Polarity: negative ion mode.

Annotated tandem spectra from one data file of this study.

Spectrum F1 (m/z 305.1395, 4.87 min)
{85.0295 13 "C4H5O2-" / 186.0686 5 / 191.1440 5 "C13H19O-" / 202.0788 5 / 233.1547 6 "C15H21O2-" / 243.1389 32 "C16H19O2-" / 261.1496 60 "C16H21O3-" / 305.1394 100 "C17H21O5- precursor"}
Which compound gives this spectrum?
Ion C17H21O5-, likely [M-H]- of C17H22O5; structure open. (p = 1.00).
Ranked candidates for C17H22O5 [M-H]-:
  Tenulin, CC1CC2OC(=O)C3(C)C2C(OC3(C)O)C2(C)C(=O)C=CC12: 0.33
  C=C1OC(=O)C2=C1CC(=CC)C(O)CC(=O)C(O)C2CCC: 0.05
  none of these: 0.62

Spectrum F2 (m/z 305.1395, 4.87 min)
{85.0295 14 "C4H5O2-" / 186.0688 5 / 202.0788 7 / 233.1546 6 "C15H21O2-" / 243.1393 29 "C16H19O2-" / 261.1498 59 "C16H21O3-" / 305.1398 100 "C17H21O5- precursor"}
What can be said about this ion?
Ion C17H21O5-, likely [M-H]- of C17H22O5; structure open. (p = 1.00).
Ranked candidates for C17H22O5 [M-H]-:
  Tenulin, CC1CC2OC(=O)C3(C)C2C(OC3(C)O)C2(C)C(=O)C=CC12: 0.33
  C=C1OC(=O)C2=C1CC(=CC)C(O)CC(=O)C(O)C2CCC: 0.05
  none of these: 0.62

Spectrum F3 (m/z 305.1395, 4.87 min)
{85.0295 13 "C4H5O2-" / 186.0686 6 / 191.1438 5 "C13H19O-" / 202.0788 6 / 233.1543 7 "C15H21O2-" / 243.1390 33 "C16H19O2-" / 261.1495 60 "C16H21O3-" / 305.1395 100 "C17H21O5- precursor"}
What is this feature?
Ion C17H21O5-, likely [M-H]- of C17H22O5; structure open. (p = 1.00).
Ranked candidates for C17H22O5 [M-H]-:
  Tenulin, CC1CC2OC(=O)C3(C)C2C(OC3(C)O)C2(C)C(=O)C=CC12: 0.33
  C=C1OC(=O)C2=C1CC(=CC)C(O)CC(=O)C(O)C2CCC: 0.05
  none of these: 0.62

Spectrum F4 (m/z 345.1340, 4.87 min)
{165.0556 48 "C9H9O3-" / 202.0788 16 / 283.1339 24 "C18H19O3-" / 301.1445 100 "C18H21O4-" / 345.1331 62 "C19H21O6- precursor"}
Best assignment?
Ion C19H21O6-, likely [M-H]- of C19H22O6; structure open. (p = 0.97)

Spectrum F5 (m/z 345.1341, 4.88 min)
{165.0557 15 "C9H9O3-" / 202.0788 10 / 215.0715 7 "C13H11O3-" / 259.1339 15 "C16H19O3-" / 283.1338 14 "C18H19O3-" / 301.1446 100 "C18H21O4-" / 345.1331 30 "C19H21O6- precursor"}
Best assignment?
Ion C19H21O6-, likely [M-H]- of C19H22O6; structure open. (p = 0.96)

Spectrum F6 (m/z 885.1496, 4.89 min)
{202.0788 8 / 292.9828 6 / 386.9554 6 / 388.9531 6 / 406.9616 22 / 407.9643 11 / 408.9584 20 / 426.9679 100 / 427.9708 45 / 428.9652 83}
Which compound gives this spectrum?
No confident match or formula.

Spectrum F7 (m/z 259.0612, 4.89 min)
{109.0295 6 "C6H5O2-" / 137.0243 9 "C7H5O3-" / 147.0453 3 "C9H7O2-" / 153.0192 7 "C7H5O4-" / 202.0788 9 / 243.0294 3 "C13H7O5-" / 244.0375 29 "C13H8O5-•" / 259.0610 100 "C14H11O5- precursor"}
Best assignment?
Composition C14H11O5-; not identified further. (p = 1.00)

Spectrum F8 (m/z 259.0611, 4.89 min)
{137.0245 2 "C7H5O3-" / 187.0765 1 "C12H11O2-" / 202.0788 2 / 241.1444 1 / 244.0377 8 "C13H8O5-•" / 259.0615 100 "C14H11O5- precursor"}
Which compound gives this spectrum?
Ion C14H11O5-, likely [M-H]- of C14H12O5; structure open. (p = 0.99)
